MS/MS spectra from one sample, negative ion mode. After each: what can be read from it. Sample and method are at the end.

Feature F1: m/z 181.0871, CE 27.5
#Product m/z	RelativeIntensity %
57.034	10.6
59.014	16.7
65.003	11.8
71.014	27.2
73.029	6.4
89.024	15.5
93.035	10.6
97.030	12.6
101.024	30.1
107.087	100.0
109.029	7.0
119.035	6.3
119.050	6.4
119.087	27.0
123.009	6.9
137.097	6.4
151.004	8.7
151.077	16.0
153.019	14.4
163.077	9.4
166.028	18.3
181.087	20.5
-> Ion formula C10H13O3-; adduct and structure open.
Peak assignments: 181.087: precursor; 163.077: C10H11O2- (loss of H2O); 151.077: C9H11O2- (loss of CH2O); 137.097: C9H13O- (loss of CO2); 119.087: C9H11- (loss of CH2O3); 119.050: C8H7O- (loss of C2H6O2); 109.029: C6H5O2- (loss of C4H8O); 107.087: C8H11- (loss of C2H2O3); 101.024: C4H5O3- (loss of C6H8); 97.030: C5H5O2- (loss of C5H8O); 93.035: C6H5O- (loss of C4H8O2); 89.024: C3H5O3- (loss of C7H8); 73.029: C3H5O2-; 71.014: C3H3O2-; 65.003: C4HO-; 59.014: C2H3O2-; 57.034: C3H5O-

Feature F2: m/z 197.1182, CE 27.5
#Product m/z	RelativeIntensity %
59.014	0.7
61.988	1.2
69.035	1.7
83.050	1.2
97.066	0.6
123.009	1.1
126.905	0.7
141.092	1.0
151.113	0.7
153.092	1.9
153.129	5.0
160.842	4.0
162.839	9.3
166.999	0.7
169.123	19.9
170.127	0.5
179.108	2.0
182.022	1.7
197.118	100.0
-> Ion formula C11H17O3-; adduct and structure open.
Peak assignments: 197.118: precursor; 179.108: C11H15O2- (loss of H2O); 169.123: C10H17O2- (loss of CO); 153.129: C10H17O- (loss of CO2); 153.092: C9H13O2- (loss of C2H4O); 141.092: C8H13O2- (loss of C3H4O); 83.050: C5H7O-; 69.035: C4H5O-

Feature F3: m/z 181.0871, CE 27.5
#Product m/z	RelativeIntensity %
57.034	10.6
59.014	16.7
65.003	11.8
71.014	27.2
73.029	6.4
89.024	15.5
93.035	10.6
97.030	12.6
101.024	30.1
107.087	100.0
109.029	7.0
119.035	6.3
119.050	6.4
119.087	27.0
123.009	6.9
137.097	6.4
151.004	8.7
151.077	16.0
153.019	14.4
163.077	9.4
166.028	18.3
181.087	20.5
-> Ion formula C10H13O3-; adduct and structure open.
Peak assignments: 181.087: precursor; 163.077: C10H11O2- (loss of H2O); 151.077: C9H11O2- (loss of CH2O); 137.097: C9H13O- (loss of CO2); 119.087: C9H11- (loss of CH2O3); 119.050: C8H7O- (loss of C2H6O2); 109.029: C6H5O2- (loss of C4H8O); 107.087: C8H11- (loss of C2H2O3); 101.024: C4H5O3- (loss of C6H8); 97.030: C5H5O2- (loss of C5H8O); 93.035: C6H5O- (loss of C4H8O2); 89.024: C3H5O3- (loss of C7H8); 73.029: C3H5O2-; 71.014: C3H3O2-; 65.003: C4HO-; 59.014: C2H3O2-; 57.034: C3H5O-

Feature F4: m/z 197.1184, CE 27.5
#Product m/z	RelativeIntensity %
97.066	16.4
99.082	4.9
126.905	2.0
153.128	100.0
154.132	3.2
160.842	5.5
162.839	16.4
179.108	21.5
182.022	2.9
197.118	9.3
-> Ion formula C11H17O3-; adduct and structure open.
Peak assignments: 197.118: precursor; 179.108: C11H15O2- (loss of H2O); 153.128: C10H17O- (loss of CO2); 99.082: C6H11O- (loss of C5H6O2); 97.066: C6H9O-

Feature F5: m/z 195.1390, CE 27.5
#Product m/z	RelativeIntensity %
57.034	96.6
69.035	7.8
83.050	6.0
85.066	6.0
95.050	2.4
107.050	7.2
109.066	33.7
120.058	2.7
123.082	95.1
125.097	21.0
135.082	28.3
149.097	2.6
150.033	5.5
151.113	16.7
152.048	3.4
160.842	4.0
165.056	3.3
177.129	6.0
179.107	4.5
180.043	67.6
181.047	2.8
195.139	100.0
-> Ion formula C12H19O2-; adduct and structure open.
Peak assignments: 195.139: precursor; 179.107: C11H15O2- (loss of CH4); 177.129: C12H17O- (loss of H2O); 151.113: C10H15O- (loss of C2H4O); 135.082: C9H11O- (loss of C3H8O); 125.097: C8H13O- (loss of C4H6O); 123.082: C8H11O- (loss of C4H8O); 109.066: C7H9O- (loss of C5H10O); 107.050: C7H7O- (loss of C5H12O); 85.066: C5H9O-; 83.050: C5H7O-; 69.035: C4H5O-; 57.034: C3H5O-

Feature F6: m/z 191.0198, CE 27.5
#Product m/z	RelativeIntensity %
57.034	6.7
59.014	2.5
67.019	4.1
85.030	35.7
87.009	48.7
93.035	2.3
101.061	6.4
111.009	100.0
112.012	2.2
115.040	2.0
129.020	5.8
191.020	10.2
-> C6H8O7, seen as [M-H]-. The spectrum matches Citric acid, O=C(O)CC(O)(CC(=O)O)C(=O)O (MSI level 2). Stereochemistry is not determined. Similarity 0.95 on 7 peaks.
Peak assignments: 191.020: precursor; 129.020: C5H5O4- (loss of CH2O3); 111.009: C5H3O3- (loss of CH4O4); 87.009: C3H3O3-; 85.030: C4H5O2-; 57.034: C3H5O-

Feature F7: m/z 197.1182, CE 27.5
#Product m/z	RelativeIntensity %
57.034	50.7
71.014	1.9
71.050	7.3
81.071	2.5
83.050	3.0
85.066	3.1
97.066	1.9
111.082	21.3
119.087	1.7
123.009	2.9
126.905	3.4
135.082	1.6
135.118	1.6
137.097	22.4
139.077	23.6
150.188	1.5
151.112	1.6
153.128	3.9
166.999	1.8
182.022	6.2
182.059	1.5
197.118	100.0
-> Ion formula C11H17O3-; adduct and structure open.
Peak assignments: 197.118: precursor; 153.128: C10H17O- (loss of CO2); 139.077: C8H11O2- (loss of C3H6O); 137.097: C9H13O- (loss of C2H4O2); 111.082: C7H11O- (loss of C4H6O2); 85.066: C5H9O-; 83.050: C5H7O-; 81.071: C6H9-; 71.050: C4H7O-; 57.034: C3H5O-

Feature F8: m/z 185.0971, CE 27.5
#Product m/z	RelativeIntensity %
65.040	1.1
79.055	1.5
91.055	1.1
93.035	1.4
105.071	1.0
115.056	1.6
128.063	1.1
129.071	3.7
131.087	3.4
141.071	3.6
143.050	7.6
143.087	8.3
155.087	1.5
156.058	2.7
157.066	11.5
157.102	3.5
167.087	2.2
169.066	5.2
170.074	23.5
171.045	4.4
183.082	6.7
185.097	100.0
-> C13H13O-; most likely C13H14O as [M-H]-. No structure assigned.
Peak assignments: 185.097: precursor; 170.074: C12H10O-•; 169.066: C12H9O- (loss of CH4); 167.087: C13H11- (loss of H2O); 157.102: C12H13- (loss of CO); 157.066: C11H9O- (loss of C2H4); 156.058: C11H8O-•; 155.087: C12H11- (loss of CH2O); 143.087: C11H11- (loss of C2H2O); 143.050: C10H7O- (loss of C3H6); 141.071: C11H9- (loss of C2H4O); 131.087: C10H11- (loss of C3H2O); 129.071: C10H9- (loss of C3H4O); 115.056: C9H7- (loss of C4H6O); 105.071: C8H9- (loss of C5H4O); 93.035: C6H5O- (loss of C7H8); 91.055: C7H7- (loss of C6H6O); 79.055: C6H7-; 65.040: C5H5-

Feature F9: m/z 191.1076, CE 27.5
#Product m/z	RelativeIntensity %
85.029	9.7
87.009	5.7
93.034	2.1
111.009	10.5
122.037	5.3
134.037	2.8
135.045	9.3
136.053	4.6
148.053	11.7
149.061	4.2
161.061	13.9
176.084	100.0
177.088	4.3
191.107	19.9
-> Ion formula C12H15O2-; adduct and structure open.
Peak assignments: 191.107: precursor; 176.084: C11H12O2-•; 161.061: C10H9O2- (loss of C2H6); 149.061: C9H9O2- (loss of C3H6); 148.053: C9H8O2-•; 135.045: C8H7O2- (loss of C4H8); 85.029: C4H5O2-

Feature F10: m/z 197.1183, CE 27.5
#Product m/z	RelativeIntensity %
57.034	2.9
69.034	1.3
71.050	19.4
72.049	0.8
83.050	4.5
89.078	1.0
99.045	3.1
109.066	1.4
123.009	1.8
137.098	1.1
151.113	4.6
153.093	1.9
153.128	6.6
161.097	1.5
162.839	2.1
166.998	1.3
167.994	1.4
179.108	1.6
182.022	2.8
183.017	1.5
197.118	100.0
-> Ion formula C11H17O3-; adduct and structure open.
Peak assignments: 197.118: precursor; 179.108: C11H15O2- (loss of H2O); 161.097: C11H13O- (loss of 2 H2O); 153.128: C10H17O- (loss of CO2); 153.093: C9H13O2- (loss of C2H4O); 151.113: C10H15O- (loss of CH2O2); 137.098: C9H13O- (loss of C2H4O2); 109.066: C7H9O- (loss of C4H8O2); 99.045: C5H7O2- (loss of C6H10O); 83.050: C5H7O-; 71.050: C4H7O-; 69.034: C4H5O-; 57.034: C3H5O-

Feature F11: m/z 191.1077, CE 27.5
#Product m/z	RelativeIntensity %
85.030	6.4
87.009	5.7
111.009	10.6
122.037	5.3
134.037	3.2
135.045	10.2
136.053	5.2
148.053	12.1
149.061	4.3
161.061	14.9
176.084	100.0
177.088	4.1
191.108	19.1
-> Ion formula C12H15O2-; adduct and structure open.
Peak assignments: 191.108: precursor; 176.084: C11H12O2-•; 161.061: C10H9O2- (loss of C2H6); 149.061: C9H9O2- (loss of C3H6); 148.053: C9H8O2-•; 135.045: C8H7O2- (loss of C4H8); 85.030: C4H5O2-

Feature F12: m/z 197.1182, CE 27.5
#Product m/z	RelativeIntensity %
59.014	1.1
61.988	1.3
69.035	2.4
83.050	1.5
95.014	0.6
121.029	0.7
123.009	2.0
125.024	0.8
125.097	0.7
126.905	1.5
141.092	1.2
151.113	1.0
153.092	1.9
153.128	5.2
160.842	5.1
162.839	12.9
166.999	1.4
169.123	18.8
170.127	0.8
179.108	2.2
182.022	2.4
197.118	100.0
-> Ion formula C11H17O3-; adduct and structure open.
Peak assignments: 197.118: precursor; 179.108: C11H15O2- (loss of H2O); 169.123: C10H17O2- (loss of CO); 153.128: C10H17O- (loss of CO2); 153.092: C9H13O2- (loss of C2H4O); 151.113: C10H15O- (loss of CH2O2); 141.092: C8H13O2- (loss of C3H4O); 125.024: C6H5O3- (loss of C5H12); 83.050: C5H7O-; 69.035: C4H5O-; 59.014: C2H3O2-

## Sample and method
Study organism: Helianthus annuus
Instrument: Q Exactive
Project: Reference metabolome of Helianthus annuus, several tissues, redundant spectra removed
